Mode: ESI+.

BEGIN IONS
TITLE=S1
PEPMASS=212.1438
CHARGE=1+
83.0228 9
88.0771 21
91.0547 100 C7H7+ loss of C8H11N
92.0588 6
93.0713 3
95.0866 3
99.0453 4
99.9883 5
105.0349 13
107.0504 3
107.0866 5 C8H11+ loss of C7H7N
109.1015 3
117.9984 5
120.0826 12
125.0613 3
135.0820 4
135.1182 3
149.0598 20
150.0641 5
153.0559 3
153.0928 10
167.0721 5
167.1080 4
181.1031 6
188.9692 3
195.1047 4
206.9817 4
212.1434 54 C15H18N+ (precursor)
END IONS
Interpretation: Ion formula C15H18N+; adduct and structure open. Class: Benzene and substituted derivatives. Estimated probability 0.95. tR 2.5 min.

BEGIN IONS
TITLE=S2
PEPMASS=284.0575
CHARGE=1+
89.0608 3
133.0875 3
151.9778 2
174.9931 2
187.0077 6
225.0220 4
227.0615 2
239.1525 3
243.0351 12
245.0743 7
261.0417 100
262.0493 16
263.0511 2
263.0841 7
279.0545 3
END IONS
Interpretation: No confident match or formula. tR 2.8 min.

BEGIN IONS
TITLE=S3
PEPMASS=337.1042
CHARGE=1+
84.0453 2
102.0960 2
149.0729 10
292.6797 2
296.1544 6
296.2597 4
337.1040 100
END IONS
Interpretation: No confident match or formula. tR 4.4 min.

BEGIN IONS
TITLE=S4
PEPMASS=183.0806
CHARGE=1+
81.0705 2
84.9603 5
90.9483 3
95.0496 8 C6H7O+ loss of C7H4
95.0859 3
105.0339 100 C7H5O+ benzoyl
106.0372 10
113.9640 29
117.9801 2
123.0443 5
123.0805 3
125.0598 3
131.9743 12
141.9587 5
159.9690 6
162.0070 3
165.0909 3
183.0804 20 C13H11O+ (precursor)
END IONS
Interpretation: Benzophenone, O=C(c1ccccc1)c1ccccc1; C13H10O, [M+H]+. No standard was run. Class: Benzene and substituted derivatives. Estimated probability 0.96. tR 4.9 min.
Possible structures for C13H10O [M+H]+ (probability): Benzophenone, O=C(c1ccccc1)c1ccccc1, p=96%; none of these, p=4%

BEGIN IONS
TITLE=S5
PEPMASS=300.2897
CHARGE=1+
85.1018 2 C6H13+
88.0770 1 C4H10NO+
104.0710 25 C4H10NO2+ loss of C14H28
105.0756 1
106.0876 1 C4H12NO2+ loss of C14H26
282.2790 3
283.2851 1
284.2967 1
300.2894 100 C18H38NO2+ (precursor)
END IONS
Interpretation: Ion formula C18H38NO2+; adduct and structure open. Class: Carboxylic acids and derivatives. Estimated probability 1.00. tR 5.0 min.
Possible structures for C18H37NO2 [M+H]+ (probability): 2-[dimethyl(tetradecyl)azaniumyl]acetate, CCCCCCCCCCCCCC[N+](C)(C)CC(=O)[O-], p=30%; none of these, p=70%

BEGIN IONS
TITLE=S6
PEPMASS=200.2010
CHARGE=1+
81.0712 1 C6H9+ loss of C6H17NO
82.9518 1
83.0869 3
85.1024 1 C6H13+ loss of C6H13NO
88.0762 14 C4H10NO+ loss of C8H16
89.0801 1
95.0869 1 C7H11+ loss of C5H15NO
97.1022 1 C7H13+ loss of C5H13NO
100.0770 3 C5H10NO+ loss of C7H16
102.0917 9 C5H12NO+ loss of C7H14
107.0870 1 C8H11+ loss of C4H15NO
114.0564 1
116.1080 1 C6H14NO+ loss of C6H12
119.0867 1
128.1446 1 C8H18N+ loss of C4H8O
128.9525 3
130.1238 1 C7H16NO+ loss of C5H10
131.9752 1
135.9469 1
141.0538 1
146.9634 2
155.9760 1
158.9644 1
161.0965 1
176.9733 1
183.1189 1
200.2008 100 C12H26NO+ (precursor)
END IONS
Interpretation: Likely formula C12H25NO ([M+H]+, ion C12H26NO+). Estimated probability 0.98. tR 5.1 min.
Possible structures for C12H25NO [M+H]+ (probability): N,N-Dimethyldecanamide, CCCCCCCCCC(=O)N(C)C, p=30%; Dodecanamide, CCCCCCCCCCCC(N)=O, p=10%; none of these, p=60%

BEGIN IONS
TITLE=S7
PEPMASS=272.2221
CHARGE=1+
81.0712 5 C6H9+ loss of C9H21NO3
83.0866 5 C6H11+ loss of C9H19NO3
85.1022 3 C6H13+ loss of C9H17NO3
88.0768 2
90.0555 100 C3H8NO2+ loss of C12H22O
91.0594 3
95.0861 12 C7H11+ loss of C8H19NO3
104.0718 3
106.0876 3
109.1015 11 C8H13+ loss of C7H17NO3
150.1046 6
183.1768 6
227.1800 2
230.1426 3
END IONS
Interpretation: [M+H]+ of C15H29NO3; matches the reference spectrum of CCCCCCCCCCCC(=O)NC(C)C(=O)O. The isomer N-Dodecanoyl-N-methylglycine fits about as well. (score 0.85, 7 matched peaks). tR 5.1 min.

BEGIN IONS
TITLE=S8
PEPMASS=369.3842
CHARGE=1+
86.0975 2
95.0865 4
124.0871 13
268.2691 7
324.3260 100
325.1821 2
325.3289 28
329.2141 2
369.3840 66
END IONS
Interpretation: Unassigned. tR 5.2 min.

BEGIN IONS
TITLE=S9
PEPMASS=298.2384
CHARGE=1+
79.0554 3 C6H7+
81.0705 14 C6H9+
83.0861 21 C6H11+
85.0660 3 C5H9O+
85.1024 4 C6H13+
90.0555 100 C3H8NO2+
93.0715 9
95.0861 25 C7H11+
96.0902 3
97.0657 7 C6H9O+
97.1016 19 C7H13+
104.0716 7
107.0871 10
109.1014 24 C8H13+ loss of C9H19NO3
111.1184 8
119.0863 3 C9H11+ loss of C8H21NO3
121.1015 18 C9H13+ loss of C8H19NO3
123.1187 10
125.1337 3 C9H17+ loss of C8H15NO3
133.1024 4 C10H13+ loss of C7H19NO3
135.1170 13 C10H15+ loss of C7H17NO3
149.1340 4 C11H17+ loss of C6H15NO3
163.1494 3 C12H19+ loss of C5H13NO3
191.1810 4 C14H23+ loss of C3H9NO3
245.2293 4
258.2451 7
279.2349 4
282.2840 16
END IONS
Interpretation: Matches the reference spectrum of FA 14:1 amide of alanine: C17H31NO3, ion [M+H]+. The chain is known only by its carbons and double bonds. tR 5.3 min.

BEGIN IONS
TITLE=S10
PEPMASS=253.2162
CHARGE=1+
79.0548 15 C6H7+ loss of C10H22O2
81.0704 80 C6H9+ loss of C10H20O2
83.0861 60 C6H11+ loss of C10H18O2
85.0662 15 C5H9O+ loss of C11H20O
85.1017 40 C6H13+ loss of C10H16O2
93.0703 26 C7H9+ loss of C9H20O2
95.0859 100 C7H11+ loss of C9H18O2
97.0654 11 C6H9O+ loss of C10H20O
97.1016 49 C7H13+ loss of C9H16O2
99.0809 29 C6H11O+ loss of C10H18O
105.0702 11 C8H9+ loss of C8H20O2
107.0859 26 C8H11+ loss of C8H18O2
109.1014 79 C8H13+ loss of C8H16O2
111.0808 11 C7H11O+ loss of C9H18O
111.1171 21 C8H15+ loss of C8H14O2
113.0963 34 C7H13O+ loss of C9H16O
119.0872 18
121.1013 35 C9H13+ loss of C7H16O2
123.1169 35 C9H15+ loss of C7H14O2
127.1119 40 C8H15O+ loss of C8H14O
133.1011 23 C10H13+ loss of C6H16O2
135.1169 30 C10H15+ loss of C6H14O2
137.1325 23 C10H17+ loss of C6H12O2
147.1168 18
149.1326 15 C11H17+ loss of C5H12O2
161.1344 11
217.1949 23
235.2093 12
END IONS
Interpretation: Ion formula C16H29O2+; adduct and structure open. Class: Fatty Acyls. Estimated probability 1.00. tR 5.3 min.

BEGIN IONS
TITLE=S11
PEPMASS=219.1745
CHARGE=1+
81.0709 5 C6H9+ loss of C9H14O
82.9459 2
95.0868 9 C7H11+ loss of C8H12O
105.0711 2 C8H9+ loss of C7H14O
107.0864 3 C8H11+ loss of C7H12O
109.1025 7 C8H13+ loss of C7H10O
113.9655 2
119.0872 6
121.1027 6
123.0818 3 C8H11O+ loss of C7H12
123.1180 2 C9H15+ loss of C6H8O
133.1031 6
135.0816 2 C9H11O+ loss of C6H12
135.1179 3 C10H15+ loss of C5H8O
137.0979 2
137.1337 2 C10H17+ loss of C5H6O
147.1175 2 C11H15+ loss of C4H8O
149.1336 3 C11H17+ loss of C4H6O
159.1186 3
161.0976 3 C11H13O+ loss of C4H10
161.1339 2 C12H17+ loss of C3H6O
163.0769 2
163.1134 3 C11H15O+ loss of C4H8
163.1504 2
203.1105 2
203.1448 4 C14H19O+ loss of CH4
203.1819 3
219.1742 100 C15H23O+ (precursor)
END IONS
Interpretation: Ion formula C15H23O+; adduct and structure open. Estimated probability 1.00. tR 5.4 min.
Possible structures for C15H22O [M+H]+ (probability): Nootkatone, C=C(C)C1CCC2=CC(=O)CC(C)C2(C)C1, p=10%; alpha-Vetivone, CC(C)=C1CCC2=CC(=O)CC(C)C2(C)C1, p=6%; C=C(C)C1CCC(=C)C2(CCC(=O)C2C)C1, p=3%; none of these, p=81%

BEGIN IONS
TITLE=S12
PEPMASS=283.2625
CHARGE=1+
81.0704 82
83.0861 98
85.1017 57
93.0704 47
95.0859 100 C7H11+ loss of C11H24O2
97.0652 47 C6H9O+ loss of C12H26O
97.1016 92 C7H13+ loss of C11H22O2
107.0858 53 C8H11+ loss of C10H24O2
109.1014 57 C8H13+ loss of C10H22O2
111.0807 32 C7H11O+ loss of C11H24O
111.1170 44 C8H15+ loss of C10H20O2
115.0756 19 C6H11O2+ loss of C12H24
121.1014 80 C9H13+ loss of C9H22O2
123.1170 28 C9H15+ loss of C9H20O2
125.0962 38 C8H13O+ loss of C10H22O
135.1168 81 C10H15+ loss of C8H20O2
137.1325 19 C10H17+ loss of C8H18O2
139.1117 44 C9H15O+ loss of C9H20O
149.1325 67 C11H17+ loss of C7H18O2
153.1293 33
163.1503 43
167.1431 24 C11H19O+ loss of C7H16O
177.1637 32
181.1588 19 C12H21O+ loss of C6H14O
191.1792 22
247.2418 74
248.2449 21
265.2521 47
END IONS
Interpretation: C18H34O2, [M+H]+: FA 18:1 or an isomer (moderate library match). The chain is known only by its carbons and double bonds. Compound class: fatty acid. tR 5.4 min.

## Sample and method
MS platform: Q Exactive
Study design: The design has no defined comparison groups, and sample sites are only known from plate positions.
Run type: blank
Method: Q Exactive, data-dependent MS/MS
Project: Wide MS Course Human Habitat Group 1
